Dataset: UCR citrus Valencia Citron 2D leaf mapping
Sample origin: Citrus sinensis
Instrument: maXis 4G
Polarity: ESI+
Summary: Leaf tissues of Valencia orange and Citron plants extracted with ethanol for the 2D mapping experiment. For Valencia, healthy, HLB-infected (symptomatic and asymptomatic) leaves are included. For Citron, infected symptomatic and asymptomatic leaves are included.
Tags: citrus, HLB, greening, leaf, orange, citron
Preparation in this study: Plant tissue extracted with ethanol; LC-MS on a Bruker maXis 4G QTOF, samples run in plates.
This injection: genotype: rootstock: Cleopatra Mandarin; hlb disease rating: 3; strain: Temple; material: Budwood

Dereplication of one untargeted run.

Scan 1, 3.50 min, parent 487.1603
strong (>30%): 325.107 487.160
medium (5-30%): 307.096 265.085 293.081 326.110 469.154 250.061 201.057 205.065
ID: Peaks explained: 325.107 C19H17O5+, 307.096 C19H15O4+, 293.081 C18H13O4+, 265.085 C17H13O3+. The ion is C25H27O10+. Confidence 0.95.

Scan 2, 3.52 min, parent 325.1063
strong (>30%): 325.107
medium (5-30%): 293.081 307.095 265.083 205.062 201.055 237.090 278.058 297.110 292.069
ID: The ion is C19H17O5+. Possibly formed in the source. Confidence 1.00.

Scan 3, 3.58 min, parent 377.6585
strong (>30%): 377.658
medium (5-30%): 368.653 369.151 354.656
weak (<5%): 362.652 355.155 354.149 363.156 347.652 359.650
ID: No annotation.

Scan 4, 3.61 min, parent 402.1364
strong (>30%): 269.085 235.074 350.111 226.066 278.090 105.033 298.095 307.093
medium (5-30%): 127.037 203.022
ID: No annotation.

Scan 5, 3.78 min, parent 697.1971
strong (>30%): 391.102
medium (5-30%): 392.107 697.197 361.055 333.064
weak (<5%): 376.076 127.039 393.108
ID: Main product ions: 391.102 C19H19O9+, 361.055 C17H13O9+, 333.064 C9H17O13+. Likely formula C31H36O18 ([M+H]+, ion C31H37O18+). Confidence 0.97.
Structure candidates for C31H36O18 [M+H]+, most likely first: COc1cc(-c2oc3c(OC)c(O)c(OC)c(OC)c3c(=O)c2OC2OC(COC(=O)CC(C)(O)CC(=O)O)C(O)C(O)C2O)ccc1O: 0.26; none of these: 0.74

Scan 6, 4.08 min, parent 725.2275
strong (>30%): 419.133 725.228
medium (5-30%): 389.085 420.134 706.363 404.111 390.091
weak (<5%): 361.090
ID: Likely formula C33H40O18 ([M+H]+, ion C33H41O18+). Confidence 0.96.
Structure candidates for C33H40O18 [M+H]+, most likely first: Natsudaidain 3-(4-O-3-hydroxy-3-methylglutaroylglucoside), COc1ccc(-c2oc3c(OC)c(OC)c(OC)c(OC)c3c(=O)c2OC2OC(CO)C(OC(=O)CC(C)(O)CC(=O)O)C(O)C2O)cc1OC: 0.43; COc1ccc(-c2oc3c(OC)c(OC)c(OC)c(OC)c3c(=O)c2OC2OC(COC(=O)CC(C)(O)CC(=O)O)C(O)C(O)C2O)cc1OC: 0.36; none of these: 0.21

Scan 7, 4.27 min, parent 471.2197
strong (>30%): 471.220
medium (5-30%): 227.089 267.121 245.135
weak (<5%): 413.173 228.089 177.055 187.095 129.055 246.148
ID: Fragments: 245.135 C10H22NaO5+, 177.055 C10H9O3+, 129.055 C6H9O3+. Likely formula C21H36O10 ([M+Na]+, ion C21H36NaO10+). Confidence 0.94.

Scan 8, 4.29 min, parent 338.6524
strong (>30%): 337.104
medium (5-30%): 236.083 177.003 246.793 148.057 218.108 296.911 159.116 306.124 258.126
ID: Unassigned.

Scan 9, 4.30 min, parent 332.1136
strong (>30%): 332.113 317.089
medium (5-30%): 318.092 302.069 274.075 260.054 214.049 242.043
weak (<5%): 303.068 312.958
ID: Assigned ions: 260.054 C13H10NO5+, 242.043 C13H8NO4+, 214.049 C12H8NO3+. Likely formula C17H17NO6 ([M+H]+, ion C17H18NO6+). Confidence 0.95.

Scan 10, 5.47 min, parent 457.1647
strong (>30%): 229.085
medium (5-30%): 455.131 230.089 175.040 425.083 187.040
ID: The ion is C28H25O6+. Another ion of the same compound would help confirm this. Confidence 0.93.

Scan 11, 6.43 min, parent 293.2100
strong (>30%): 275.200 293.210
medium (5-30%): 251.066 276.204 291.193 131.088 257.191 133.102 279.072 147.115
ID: Main product ions: 275.200 C18H27O2+, 257.191 C18H25O+, 147.115 C11H15+, 133.102 C10H13+. The ion is C18H29O3+. Confidence 0.90.
